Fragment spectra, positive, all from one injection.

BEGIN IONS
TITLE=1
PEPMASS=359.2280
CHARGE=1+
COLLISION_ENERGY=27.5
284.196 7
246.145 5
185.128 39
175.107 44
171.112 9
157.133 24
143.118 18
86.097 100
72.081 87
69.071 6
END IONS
Ion C16H31N4O5+, likely [M+H]+ of C16H30N4O5; structure open.
Annotated peaks: 69.071 C5H9+; 72.081 C4H10N+; 86.097 C5H12N+; 143.118 C7H15N2O+; 157.133 C8H17N2O+; 171.112 C8H15N2O2+; 175.107 C7H15N2O3+; 185.128 C9H17N2O2+; 246.145 C10H20N3O4+

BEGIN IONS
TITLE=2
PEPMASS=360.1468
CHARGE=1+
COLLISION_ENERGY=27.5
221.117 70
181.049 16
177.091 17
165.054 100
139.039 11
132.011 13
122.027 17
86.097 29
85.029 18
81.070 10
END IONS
Level 4: C16H25NO6S | [M+H]+.
Annotated peaks: 81.070 C6H9+; 85.029 C4H5O2+; 86.097 C5H12N+; 122.027 C3H8NO2S+; 132.011 C4H6NO2S+; 139.039 C7H7O3+; 165.054 C9H9O3+; 177.091 C11H13O2+; 181.049 C9H9O4+; 221.117 C13H17O3+

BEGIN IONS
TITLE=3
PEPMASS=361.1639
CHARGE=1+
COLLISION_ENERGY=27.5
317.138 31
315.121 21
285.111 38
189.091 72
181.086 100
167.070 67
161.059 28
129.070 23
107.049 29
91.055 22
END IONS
The ion is C20H25O6+.
Annotated peaks: 91.055 C7H7+; 107.049 C7H7O+; 129.070 C10H9+; 161.059 C10H9O2+; 167.070 C9H11O3+; 181.086 C10H13O3+; 189.091 C12H13O2+; 285.111 C17H17O4+; 317.138 C18H21O5+

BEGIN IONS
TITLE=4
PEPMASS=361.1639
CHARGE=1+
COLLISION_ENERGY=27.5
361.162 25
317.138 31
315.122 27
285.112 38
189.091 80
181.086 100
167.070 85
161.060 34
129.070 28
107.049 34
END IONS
The ion is C20H25O6+.
Annotated peaks: 107.049 C7H7O+; 129.070 C10H9+; 161.060 C10H9O2+; 167.070 C9H11O3+; 181.086 C10H13O3+; 189.091 C12H13O2+; 285.112 C17H17O4+; 315.122 C18H19O5+; 317.138 C18H21O5+; 361.162 C20H25O6+ (precursor)

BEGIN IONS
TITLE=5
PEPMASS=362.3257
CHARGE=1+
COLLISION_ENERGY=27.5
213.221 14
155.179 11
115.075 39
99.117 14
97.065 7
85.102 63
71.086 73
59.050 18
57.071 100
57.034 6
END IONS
Ion C20H44NO4+, likely [M+NH4]+ of C20H40O4; structure open.
Annotated peaks: 57.034 C3H5O+; 57.071 C4H9+; 59.050 C3H7O+; 71.086 C5H11+; 85.102 C6H13+; 97.065 C6H9O+; 99.117 C7H15+; 115.075 C6H11O2+; 155.179 C11H23+; 213.221 C14H29O+

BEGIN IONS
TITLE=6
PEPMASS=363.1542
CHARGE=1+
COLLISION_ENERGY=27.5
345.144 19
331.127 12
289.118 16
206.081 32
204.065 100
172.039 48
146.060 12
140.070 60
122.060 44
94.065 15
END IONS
The ion is C18H23N2O6+.
Annotated peaks: 94.065 C6H8N+; 122.060 C7H8NO+; 140.070 C7H10NO2+; 146.060 C9H8NO+; 172.039 C10H6NO2+; 204.065 C11H10NO3+; 206.081 C11H12NO3+; 289.118 C15H17N2O4+; 345.144 C18H21N2O5+

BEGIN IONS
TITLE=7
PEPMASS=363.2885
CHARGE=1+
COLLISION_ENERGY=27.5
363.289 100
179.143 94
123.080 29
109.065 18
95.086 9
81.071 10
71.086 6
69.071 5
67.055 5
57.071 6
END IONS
The ion is C23H39O3+.
Annotated peaks: 57.071 C4H9+; 67.055 C5H7+; 69.071 C5H9+; 71.086 C5H11+; 81.071 C6H9+; 95.086 C7H11+; 109.065 C7H9O+; 123.080 C8H11O+; 179.143 C12H19O+; 363.289 C23H39O3+ (precursor)

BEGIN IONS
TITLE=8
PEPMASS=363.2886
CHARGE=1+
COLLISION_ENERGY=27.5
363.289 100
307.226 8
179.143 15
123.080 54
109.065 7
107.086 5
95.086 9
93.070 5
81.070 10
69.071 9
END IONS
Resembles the [M+H]+ spectrum of FA 18:3 ethyl ester (m/z 307.2632); the precursor differs by +C3H4O. Formula C23H38O3, [M+H]+. The scaffold is a hypothesis.
Annotated peaks: 69.071 C5H9+; 81.070 C6H9+; 93.070 C7H9+; 95.086 C7H11+; 107.086 C8H11+; 123.080 C8H11O+; 179.143 C12H19O+; 363.289 C23H39O3+ (precursor)

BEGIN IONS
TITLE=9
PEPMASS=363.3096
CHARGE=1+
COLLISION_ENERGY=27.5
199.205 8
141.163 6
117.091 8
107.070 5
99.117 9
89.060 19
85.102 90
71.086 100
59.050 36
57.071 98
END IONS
Ion C20H43O5+, likely [M+H]+ of C20H42O5; structure open.
Annotated peaks: 57.071 C4H9+; 59.050 C3H7O+; 71.086 C5H11+; 85.102 C6H13+; 99.117 C7H15+; 107.070 C4H11O3+; 117.091 C6H13O2+; 141.163 C10H21+; 199.205 C13H27O+
Structure candidates for C20H42O5 [M+H]+, most likely first: CCCCCCCCCCOCC(C)OCC(C)OCCOCCO (in silico): 0.15; not listed: 0.85

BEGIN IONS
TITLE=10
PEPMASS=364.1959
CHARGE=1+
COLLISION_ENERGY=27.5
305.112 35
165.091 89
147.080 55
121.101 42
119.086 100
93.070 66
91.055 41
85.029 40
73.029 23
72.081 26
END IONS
The ion is C16H30NO8+.
Annotated peaks: 73.029 C3H5O2+; 85.029 C4H5O2+; 91.055 C7H7+; 93.070 C7H9+; 119.086 C9H11+; 121.101 C9H13+; 147.080 C10H11O+; 165.091 C10H13O2+

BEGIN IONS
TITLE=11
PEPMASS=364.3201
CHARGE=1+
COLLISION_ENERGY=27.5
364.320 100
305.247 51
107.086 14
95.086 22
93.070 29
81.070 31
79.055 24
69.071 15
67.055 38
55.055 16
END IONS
Ion C23H42NO2+, likely [M]+ of C23H42NO2; structure open.
Annotated peaks: 55.055 C4H7+; 67.055 C5H7+; 69.071 C5H9+; 79.055 C6H7+; 81.070 C6H9+; 93.070 C7H9+; 95.086 C7H11+; 107.086 C8H11+; 305.247 C20H33O2+; 364.320 C23H42NO2+ (precursor)

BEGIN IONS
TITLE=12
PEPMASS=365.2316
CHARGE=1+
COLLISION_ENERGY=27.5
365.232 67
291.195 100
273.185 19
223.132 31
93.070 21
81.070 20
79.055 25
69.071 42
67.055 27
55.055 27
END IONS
The ion is C21H33O5+.
Annotated peaks: 55.055 C4H7+; 67.055 C5H7+; 69.071 C5H9+; 79.055 C6H7+; 81.070 C6H9+; 93.070 C7H9+; 223.132 C13H19O3+; 273.185 C18H25O2+; 291.195 C18H27O3+; 365.232 C21H33O5+ (precursor)

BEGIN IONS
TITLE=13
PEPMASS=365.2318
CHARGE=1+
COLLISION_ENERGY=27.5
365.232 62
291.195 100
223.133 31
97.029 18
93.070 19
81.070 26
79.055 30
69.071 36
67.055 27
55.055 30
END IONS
The ion is C21H33O5+.
Annotated peaks: 55.055 C4H7+; 67.055 C5H7+; 69.071 C5H9+; 79.055 C6H7+; 81.070 C6H9+; 93.070 C7H9+; 97.029 C5H5O2+; 223.133 C13H19O3+; 291.195 C18H27O3+; 365.232 C21H33O5+ (precursor)

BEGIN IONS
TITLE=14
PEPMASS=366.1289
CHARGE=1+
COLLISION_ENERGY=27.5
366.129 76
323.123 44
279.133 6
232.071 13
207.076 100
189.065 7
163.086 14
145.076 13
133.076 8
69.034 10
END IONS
Ion C16H20N3O7+, likely [M+H]+ of C16H19N3O7; structure open.
Annotated peaks: 69.034 C4H5O+; 133.076 C8H9N2+; 145.076 C9H9N2+; 163.086 C9H11N2O+; 189.065 C10H9N2O2+; 207.076 C10H11N2O3+; 232.071 C11H10N3O3+; 279.133 C14H19N2O4+; 323.123 C15H19N2O6+; 366.129 C16H20N3O7+ (precursor)

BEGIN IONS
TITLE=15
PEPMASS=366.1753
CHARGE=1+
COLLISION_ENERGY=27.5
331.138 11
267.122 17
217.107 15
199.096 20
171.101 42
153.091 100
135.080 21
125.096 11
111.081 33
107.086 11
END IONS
The ion is C15H28NO9+.
Annotated peaks: 107.086 C8H11+; 111.081 C7H11O+; 125.096 C8H13O+; 135.080 C9H11O+; 153.091 C9H13O2+; 171.101 C9H15O3+; 199.096 C10H15O4+; 217.107 C10H17O5+; 267.122 C14H19O5+; 331.138 C15H23O8+

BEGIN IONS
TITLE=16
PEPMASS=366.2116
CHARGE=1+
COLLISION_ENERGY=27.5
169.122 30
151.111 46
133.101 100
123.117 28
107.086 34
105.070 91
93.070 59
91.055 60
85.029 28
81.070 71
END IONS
The ion is C16H32NO8+.
Annotated peaks: 81.070 C6H9+; 85.029 C4H5O2+; 91.055 C7H7+; 93.070 C7H9+; 105.070 C8H9+; 107.086 C8H11+; 123.117 C9H15+; 133.101 C10H13+; 151.111 C10H15O+; 169.122 C10H17O2+

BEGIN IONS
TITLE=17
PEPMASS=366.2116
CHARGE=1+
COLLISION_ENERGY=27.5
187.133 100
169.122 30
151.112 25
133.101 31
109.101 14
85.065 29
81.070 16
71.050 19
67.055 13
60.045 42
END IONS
The ion is C16H32NO8+.
Annotated peaks: 67.055 C5H7+; 71.050 C4H7O+; 81.070 C6H9+; 85.065 C5H9O+; 109.101 C8H13+; 133.101 C10H13+; 151.112 C10H15O+; 169.122 C10H17O2+; 187.133 C10H19O3+

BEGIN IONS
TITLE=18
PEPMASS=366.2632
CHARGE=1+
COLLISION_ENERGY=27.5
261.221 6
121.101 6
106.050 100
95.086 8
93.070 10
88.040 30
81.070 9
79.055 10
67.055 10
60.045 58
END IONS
Ion C21H36NO4+, likely [M+H]+ of C21H35NO4; structure open.
Annotated peaks: 60.045 C2H6NO+; 67.055 C5H7+; 79.055 C6H7+; 81.070 C6H9+; 88.040 C3H6NO2+; 93.070 C7H9+; 95.086 C7H11+; 106.050 C3H8NO3+; 121.101 C9H13+; 261.221 C18H29O+

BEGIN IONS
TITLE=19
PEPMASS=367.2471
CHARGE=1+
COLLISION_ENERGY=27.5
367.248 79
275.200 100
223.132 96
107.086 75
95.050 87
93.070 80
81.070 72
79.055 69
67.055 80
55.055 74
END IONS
The ion is C21H35O5+.
Annotated peaks: 55.055 C4H7+; 67.055 C5H7+; 79.055 C6H7+; 81.070 C6H9+; 93.070 C7H9+; 95.050 C6H7O+; 107.086 C8H11+; 223.132 C13H19O3+; 275.200 C18H27O2+; 367.248 C21H35O5+ (precursor)

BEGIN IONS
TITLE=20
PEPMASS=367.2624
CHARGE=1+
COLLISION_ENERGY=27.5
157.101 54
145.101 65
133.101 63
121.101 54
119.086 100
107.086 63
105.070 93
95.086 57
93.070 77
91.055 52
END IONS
The ion is C25H35O2+.
Annotated peaks: 91.055 C7H7+; 93.070 C7H9+; 95.086 C7H11+; 105.070 C8H9+; 107.086 C8H11+; 119.086 C9H11+; 121.101 C9H13+; 133.101 C10H13+; 145.101 C11H13+; 157.101 C12H13+

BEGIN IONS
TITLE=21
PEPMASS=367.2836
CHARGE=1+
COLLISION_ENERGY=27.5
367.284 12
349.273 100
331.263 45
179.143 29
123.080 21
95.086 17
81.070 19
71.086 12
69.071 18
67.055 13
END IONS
Ion C22H39O4+, likely [M+H]+ of C22H38O4; structure open.
Annotated peaks: 67.055 C5H7+; 69.071 C5H9+; 71.086 C5H11+; 81.070 C6H9+; 95.086 C7H11+; 123.080 C8H11O+; 179.143 C12H19O+; 331.263 C22H35O2+; 349.273 C22H37O3+; 367.284 C22H39O4+ (precursor)

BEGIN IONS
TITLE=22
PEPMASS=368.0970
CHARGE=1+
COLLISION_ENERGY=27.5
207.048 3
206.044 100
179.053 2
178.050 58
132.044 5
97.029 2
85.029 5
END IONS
The ion is C16H18NO9+.
Annotated peaks: 85.029 C4H5O2+; 132.044 C8H6NO+; 178.050 C9H8NO3+; 206.044 C10H8NO4+

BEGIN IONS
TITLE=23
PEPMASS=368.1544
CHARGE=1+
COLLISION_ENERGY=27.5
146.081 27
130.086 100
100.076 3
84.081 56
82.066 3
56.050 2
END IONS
Formula only (level 4): ion C14H26NO10+; adduct uncertain.

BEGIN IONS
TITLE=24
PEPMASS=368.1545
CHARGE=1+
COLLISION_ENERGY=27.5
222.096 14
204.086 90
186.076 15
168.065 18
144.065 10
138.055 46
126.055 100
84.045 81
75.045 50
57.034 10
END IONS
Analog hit: Gal.beta.1-4GlcNAc | CC(=O)NC1C(O)OC(CO)C(OC2OC(CO)C(O)C(O)C2O)C1O | [M+H]+ | delta -15.9949 | -O. Ion C14H26NO10+, neutral C14H25NO10. Reads as one oxygen fewer (a deoxy form). The formula is firmer than the structure.
Annotated peaks: 57.034 C3H5O+; 75.045 C3H7O2+; 84.045 C4H6NO+; 126.055 C6H8NO2+; 138.055 C7H8NO2+; 144.065 C6H10NO3+; 168.065 C8H10NO3+; 186.076 C8H12NO4+; 204.086 C8H14NO5+; 222.096 C8H16NO6+

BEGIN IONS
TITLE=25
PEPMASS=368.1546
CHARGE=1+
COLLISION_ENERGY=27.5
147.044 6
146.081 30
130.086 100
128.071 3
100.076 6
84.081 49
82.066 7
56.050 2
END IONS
The ion is best explained as C14H26NO10+.
Annotated peaks: 147.044 C9H7O2+

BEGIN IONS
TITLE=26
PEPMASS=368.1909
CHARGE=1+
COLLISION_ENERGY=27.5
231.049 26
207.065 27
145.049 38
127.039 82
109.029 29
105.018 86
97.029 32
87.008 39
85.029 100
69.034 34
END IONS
Ion C15H30NO9+, likely [M+NH4]+ of C15H26O9; structure open.
Annotated peaks: 69.034 C4H5O+; 85.029 C4H5O2+; 87.008 C3H3O3+; 97.029 C5H5O2+; 105.018 C3H5O4+; 109.029 C6H5O2+; 127.039 C6H7O3+; 145.049 C6H9O4+
Structure candidates for C15H26O9 [M+NH4]+, most likely first: CCCCCCOC1OC(COC(=O)CC(=O)O)C(O)C(O)C1O (in silico): 0.18; not listed: 0.82

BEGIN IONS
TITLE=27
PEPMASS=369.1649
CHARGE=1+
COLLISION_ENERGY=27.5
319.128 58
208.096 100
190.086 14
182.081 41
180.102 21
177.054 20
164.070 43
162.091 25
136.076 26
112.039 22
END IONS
Ion C17H25N2O7+, likely [M+H]+ of C17H24N2O7; structure open.
Annotated peaks: 112.039 C5H6NO2+; 136.076 C8H10NO+; 162.091 C10H12NO+; 164.070 C9H10NO2+; 177.054 C10H9O3+; 180.102 C10H14NO2+; 182.081 C9H12NO3+; 190.086 C11H12NO2+; 208.096 C11H14NO3+; 319.128 C16H19N2O5+

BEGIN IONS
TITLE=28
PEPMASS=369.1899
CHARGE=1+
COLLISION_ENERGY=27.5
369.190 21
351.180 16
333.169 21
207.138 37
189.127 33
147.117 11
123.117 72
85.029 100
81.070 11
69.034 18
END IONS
The ion is C19H29O7+.
Annotated peaks: 69.034 C4H5O+; 81.070 C6H9+; 85.029 C4H5O2+; 123.117 C9H15+; 147.117 C11H15+; 189.127 C13H17O+; 207.138 C13H19O2+; 333.169 C19H25O5+; 351.180 C19H27O6+; 369.190 C19H29O7+ (precursor)

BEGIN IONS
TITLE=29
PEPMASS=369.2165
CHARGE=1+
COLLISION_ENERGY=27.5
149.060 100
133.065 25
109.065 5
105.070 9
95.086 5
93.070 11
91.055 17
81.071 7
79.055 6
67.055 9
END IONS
[M+H]+ of C22H28N2O3. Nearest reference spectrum Methoxyfenozide, O(C)c1cccc(C(=O)NN(C(=O)c2cc(C)cc(C)c2)C(C)(C)C)c1C; the fit is partial, so an isomer is as likely. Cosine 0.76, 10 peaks.
Annotated peaks: 79.055 C6H7+; 91.055 C7H7+; 93.070 C7H9+; 105.070 C8H9+; 109.065 C7H9O+; 133.065 C9H9O+; 149.060 C9H9O2+

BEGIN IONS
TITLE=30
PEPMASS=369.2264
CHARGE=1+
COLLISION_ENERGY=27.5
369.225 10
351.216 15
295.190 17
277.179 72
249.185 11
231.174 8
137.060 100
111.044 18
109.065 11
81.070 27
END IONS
The ion is C20H33O6+.
Annotated peaks: 81.070 C6H9+; 109.065 C7H9O+; 111.044 C6H7O2+; 137.060 C8H9O2+; 231.174 C16H23O+; 249.185 C16H25O2+; 277.179 C17H25O3+; 295.190 C17H27O4+; 351.216 C20H31O5+; 369.225 C20H33O6+ (precursor)

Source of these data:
Study organism: Pithecellobium dulce
Instrument: Q Exactive
Data set: Reference metabolome of Pithecellobium dulce, several tissues, redundant spectra removed
